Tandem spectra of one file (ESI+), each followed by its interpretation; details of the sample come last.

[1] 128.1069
86.0965 999 C5H12N+
128.1070 901 precursor
69.0702 693 C5H9+
84.0809 422 C5H10N+
72.0447 264 C3H6NO+
60.0448 223 C2H6NO+
100.0243 114
105.0033 103
82.0652 89 C5H8N+
118.0349 42
Result: Composition C7H14NO+; not identified further. Estimated probability 0.97. tR 19 s.

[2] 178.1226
178.1226 999 precursor
119.0493 517 C8H7O+
58.0656 168 C3H8N+
91.0540 66 C7H7+
67.0508 52
60.0825 45
Result: Composition C11H16NO+; not identified further. Estimated probability 1.00. tR 11 s.
Structure candidates for C11H16NO [M]+, most likely first: (3-formylphenyl)methyl-trimethylazanium, C[N+](C)(C)Cc1cccc(C=O)c1, p=0.34; (2-formylphenyl)methyl-trimethylazanium, C[N+](C)(C)Cc1ccccc1C=O, p=0.27; trimethyl(phenacyl)azanium, C[N+](C)(C)CC(=O)c1ccccc1, p=0.16; (4-formylphenyl)methyl-trimethylazanium, C[N+](C)(C)Cc1ccc(C=O)cc1, p=0.04; none of these, p=0.19

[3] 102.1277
102.1277 999 precursor
57.0703 968 C4H9+
85.1012 921 C6H13+
97.0075 664
53.0027 146
78.9972 114
84.9596 91
56.9652 50
55.0183 41
60.9869 32
Result: Composition C6H16N+; not identified further. Estimated probability 0.99. tR 64 s.

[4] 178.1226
178.1217 999 precursor
119.0493 598 C8H7O+
58.0656 288 C3H8N+
105.0699 230 C8H9+
91.0540 118 C7H7+
172.9531 95
162.8372 70
89.8919 67
Result: Composition C11H16NO+; not identified further. Estimated probability 1.00. tR 68 s.
Structure candidates for C11H16NO [M]+, most likely first: (3-formylphenyl)methyl-trimethylazanium, C[N+](C)(C)Cc1cccc(C=O)c1, p=0.34; (2-formylphenyl)methyl-trimethylazanium, C[N+](C)(C)Cc1ccccc1C=O, p=0.27; trimethyl(phenacyl)azanium, C[N+](C)(C)CC(=O)c1ccccc1, p=0.16; (4-formylphenyl)methyl-trimethylazanium, C[N+](C)(C)Cc1ccc(C=O)cc1, p=0.04; none of these, p=0.19

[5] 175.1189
70.0654 999 C4H8N+
60.0560 684
175.1190 684 precursor
116.0706 626 C5H10NO2+ from *CCCC(N)C(=O)O
84.0809 495
130.0862 331
130.0974 237 C5H12N3O+
158.0924 211 C6H12N3O2+
112.0869 85 C5H10N3+
130.1226 70
Result: Neutral formula C6H14N4O2 ([M+H]+); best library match Arginine, SMILES N=C(N)NCCCC(N)C(=O)O. Stereochemistry is not determined. tR 18 s.

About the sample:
Source given for the study: environmental samples
Instrument: Q Exactive
Method: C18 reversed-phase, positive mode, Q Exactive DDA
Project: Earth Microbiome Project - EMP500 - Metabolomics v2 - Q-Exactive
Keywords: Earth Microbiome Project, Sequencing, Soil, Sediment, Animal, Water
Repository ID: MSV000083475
